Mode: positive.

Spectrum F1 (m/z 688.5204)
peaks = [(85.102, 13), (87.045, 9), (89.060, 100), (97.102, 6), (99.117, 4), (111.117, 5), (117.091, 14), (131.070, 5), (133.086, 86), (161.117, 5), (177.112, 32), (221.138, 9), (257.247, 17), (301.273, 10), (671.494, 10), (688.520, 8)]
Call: Level 3: related to the [M+NH4]+ ion of Polidocanol, CCCCCCCCCCCCOCCOCCOCCOCCOCCOCCOCCOCCOCCO, with +C4H8O2 (+88.0524 Da). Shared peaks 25, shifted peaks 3. Ion C34H74NO12+, neutral C34H70O12. Retention 909 s.

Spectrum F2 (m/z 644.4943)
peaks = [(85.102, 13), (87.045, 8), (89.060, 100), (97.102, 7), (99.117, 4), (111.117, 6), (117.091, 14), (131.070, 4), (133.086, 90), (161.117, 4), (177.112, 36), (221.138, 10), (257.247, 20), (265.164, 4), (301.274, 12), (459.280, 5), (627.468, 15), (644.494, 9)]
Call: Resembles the [M+NH4]+ spectrum of Polidocanol (CCCCCCCCCCCCOCCOCCOCCOCCOCCOCCOCCOCCOCCO, m/z 600.4681); the precursor differs by +C2H4O. 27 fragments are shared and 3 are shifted. So [M+NH4]+ of C32H66O11. Retention 912 s.

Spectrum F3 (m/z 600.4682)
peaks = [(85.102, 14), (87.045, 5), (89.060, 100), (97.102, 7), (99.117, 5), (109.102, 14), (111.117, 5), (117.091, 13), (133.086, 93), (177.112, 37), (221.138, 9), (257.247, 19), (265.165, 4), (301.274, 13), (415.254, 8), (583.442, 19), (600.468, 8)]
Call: [M+NH4]+, C30H62O10, CCCCCCCCCCCCOCCOCCOCCOCCOCCOCCOCCOCCOCCO, Polidocanol [level 2] Chain isomers are possible. Retention 913 s.

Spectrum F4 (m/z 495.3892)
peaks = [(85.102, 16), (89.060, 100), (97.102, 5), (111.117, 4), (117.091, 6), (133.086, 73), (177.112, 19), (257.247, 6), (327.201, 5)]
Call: Composition C26H55O8+; not identified further. Class: Organooxygen compounds. Retention 918 s.

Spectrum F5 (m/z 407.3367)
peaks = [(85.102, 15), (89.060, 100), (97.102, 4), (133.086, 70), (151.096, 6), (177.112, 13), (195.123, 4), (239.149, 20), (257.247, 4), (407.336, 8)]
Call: Putatively Laureth-5 (C22H46O6, [M+H]+): C(CO)OCCOCCOCCOCCOCCCCCCCCCCCC Branching and double-bond position are not determined by this spectrum. Compound class: Organic oxygen compounds > Organooxygen compounds. Retention 920 s.

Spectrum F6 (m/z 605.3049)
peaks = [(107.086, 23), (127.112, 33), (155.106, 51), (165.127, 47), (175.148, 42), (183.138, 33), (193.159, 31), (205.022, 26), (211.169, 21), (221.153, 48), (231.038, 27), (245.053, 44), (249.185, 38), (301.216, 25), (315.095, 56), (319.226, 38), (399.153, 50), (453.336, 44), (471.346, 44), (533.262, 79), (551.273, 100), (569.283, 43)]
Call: C30H54BrO7+; most likely C30H53BrO7 as [M+H]+. No structure assigned. Class: Prenol lipids. Retention 928 s.
Ranked candidates for C30H53BrO7 [M+H]+: CC1(O)CCC(Br)C(C)(C)OC1CCC(C)(O)C1CCC2OC3(C)CCC(O)C(C)(C)OC3CCC2(C)O1: 0.11; Thyrsiferol, CC(C)(O)C1CCC(C)(C(O)CCC(C)(O)C2CCC3OC(C4(C)CCC(Br)C(C)(C)O4)CCC3(C)O2)O1: 0.07; not listed: 0.82

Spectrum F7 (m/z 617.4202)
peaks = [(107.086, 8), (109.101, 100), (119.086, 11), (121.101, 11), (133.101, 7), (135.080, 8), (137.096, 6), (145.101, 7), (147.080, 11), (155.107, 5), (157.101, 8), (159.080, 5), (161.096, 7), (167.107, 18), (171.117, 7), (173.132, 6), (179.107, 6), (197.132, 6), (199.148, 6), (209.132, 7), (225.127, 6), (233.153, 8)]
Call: C40H57O5+; most likely C40H56O5 as [M+H]+. No structure assigned. Class: Prenol lipids. Retention 933 s.
Ranked candidates for C40H56O5 [M+H]+: Fucoxanthinol, CC(C=C=C1C(C)(C)CC(O)CC1(C)O)=CC=CC(C)=CC=CC=C(C)C=CC=C(C)C(=O)CC12OC1(C)CC(O)CC2(C)C: 0.44; Allenicmytiloxanthin, CC(C=C=C1C(C)(C)CC(O)CC1(C)O)=CC=CC(C)=CC=CC=C(C)C=CC=C(C)C(O)=CC(=O)C1(C)CC(O)CC1(C)C: 0.05; CC(C=CC=C(C)C=CC12OC1(C)CC(O)CC2(C)C)=CC=CC=C(C)C=CC=C(C=C=C1C(C)(C)CC(O)CC1(C)O)CO: 0.05; not listed: 0.46

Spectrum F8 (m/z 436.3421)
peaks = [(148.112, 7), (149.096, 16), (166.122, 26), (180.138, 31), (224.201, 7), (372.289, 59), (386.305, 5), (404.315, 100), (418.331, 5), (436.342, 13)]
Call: C26H46NO4+; most likely C26H45NO4 as [M+H]+. No structure assigned. Retention 935 s.

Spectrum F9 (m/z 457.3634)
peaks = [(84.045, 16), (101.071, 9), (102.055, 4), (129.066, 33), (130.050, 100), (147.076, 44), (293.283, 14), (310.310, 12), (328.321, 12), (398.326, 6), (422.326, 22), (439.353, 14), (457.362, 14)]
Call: C25H49N2O5+; most likely C25H48N2O5 as [M+H]+. No structure assigned. Class: Carboxylic acids and derivatives. Retention 946 s.
Ranked candidates for C25H48N2O5 [M+H]+: CCCCCCCCCCCCCCCCCC(O)CC(=O)NC(CCC(N)=O)C(=O)O (in silico): 0.20; not listed: 0.80

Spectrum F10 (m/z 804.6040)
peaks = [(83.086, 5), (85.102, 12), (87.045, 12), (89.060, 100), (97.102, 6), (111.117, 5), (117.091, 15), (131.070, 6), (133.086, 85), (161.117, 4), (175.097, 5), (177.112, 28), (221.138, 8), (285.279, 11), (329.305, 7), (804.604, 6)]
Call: C40H86NO14+; most likely C40H82O14 as [M+NH4]+. No structure assigned. Class: Organooxygen compounds. Retention 956 s.
Ranked candidates for C40H82O14 [M+NH4]+: CCCCCCCCCCCCCCOCCOCCOCCOCCOCCOCCOCCOCCOCCOCCOCCOCCOCCO: 0.49; not listed: 0.51

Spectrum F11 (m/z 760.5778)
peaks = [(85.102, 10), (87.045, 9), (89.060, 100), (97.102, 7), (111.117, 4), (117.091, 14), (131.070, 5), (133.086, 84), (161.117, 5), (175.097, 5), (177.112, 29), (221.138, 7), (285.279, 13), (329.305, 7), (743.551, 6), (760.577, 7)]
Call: C38H82NO13+; most likely C38H78O13 as [M+NH4]+. No structure assigned. Class: Organooxygen compounds. Retention 958 s.
Ranked candidates for C38H78O13 [M+NH4]+: CCCCCCCCCCCCCCOCCOCCOCCOCCOCCOCCOCCOCCOCCOCCOCCOCCO: 0.30; not listed: 0.70

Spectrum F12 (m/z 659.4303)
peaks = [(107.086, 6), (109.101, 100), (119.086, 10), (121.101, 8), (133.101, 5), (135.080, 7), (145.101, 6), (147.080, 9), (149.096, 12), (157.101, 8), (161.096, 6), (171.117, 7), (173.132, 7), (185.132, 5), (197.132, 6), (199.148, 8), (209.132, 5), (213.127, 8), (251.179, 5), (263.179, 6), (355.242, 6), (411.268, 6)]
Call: Neutral formula C42H58O6 ([M+H]+); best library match Fucoxanthin, SMILES CC(=O)OC1CC(C)(C)C(=C=CC(C)=CC=CC(C)=CC=CC=C(C)C=CC=C(C)C(=O)CC23OC2(C)CC(O)CC3(C)C)C(C)(O)C1. Belongs to Prenol lipids. Retention 972 s.

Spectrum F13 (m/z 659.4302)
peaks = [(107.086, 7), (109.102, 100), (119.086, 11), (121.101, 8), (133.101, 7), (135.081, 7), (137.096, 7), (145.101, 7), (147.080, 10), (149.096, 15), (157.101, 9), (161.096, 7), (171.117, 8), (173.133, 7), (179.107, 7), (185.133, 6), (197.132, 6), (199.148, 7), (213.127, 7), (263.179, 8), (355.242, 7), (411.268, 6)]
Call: [M+H]+ of Fucoxanthin (C42H58O6); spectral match. CC(=O)OC1CC(C)(C)C(=C=CC(C)=CC=CC(C)=CC=CC=C(C)C=CC=C(C)C(=O)CC23OC2(C)CC(O)CC3(C)C)C(C)(O)C1. Retention 993 s.

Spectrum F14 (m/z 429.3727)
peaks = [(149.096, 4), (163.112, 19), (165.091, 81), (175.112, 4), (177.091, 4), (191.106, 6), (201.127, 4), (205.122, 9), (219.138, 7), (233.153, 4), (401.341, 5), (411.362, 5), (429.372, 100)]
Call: Composition C29H49O2+; not identified further. Class: Prenol lipids. Retention 1091 s.

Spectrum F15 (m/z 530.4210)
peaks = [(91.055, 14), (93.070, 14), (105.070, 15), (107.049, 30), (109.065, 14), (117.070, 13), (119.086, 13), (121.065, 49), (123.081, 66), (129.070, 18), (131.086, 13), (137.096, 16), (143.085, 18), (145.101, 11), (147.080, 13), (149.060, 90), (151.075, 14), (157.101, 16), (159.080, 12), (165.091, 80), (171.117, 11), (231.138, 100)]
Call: Composition C33H56NO4+; not identified further. Retention 1093 s.

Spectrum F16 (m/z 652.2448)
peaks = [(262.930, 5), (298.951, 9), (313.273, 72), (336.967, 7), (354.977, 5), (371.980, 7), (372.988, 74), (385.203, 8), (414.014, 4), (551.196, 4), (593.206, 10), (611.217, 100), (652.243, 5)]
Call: Formula only (level 4): ion C27H42NO17+; adduct uncertain. Retention 1168 s.

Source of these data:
Organism or sample type: Cyanobacteria
Instrument: Q Exactive
Study design: Cyanobacterial crude extract, solid-phase extraction fractions and a purified Rivulariapeptolide were screened by high-resolution MS/MS. The aim was to find and characterise Rivulariapeptolide derivatives. There is no replicated experimental design.
Preparation in this study: Crude extract, SPE fractions and purified compound analysed by UHR-MS/MS on a Q Exactive at 140k resolution.
Method: Q Exactive, 140k resolution
Data set: MS/MS screening of Rivulariapeptolide Extracts
Tags: Natural Products, Rivulariapeptolide, MS/MS
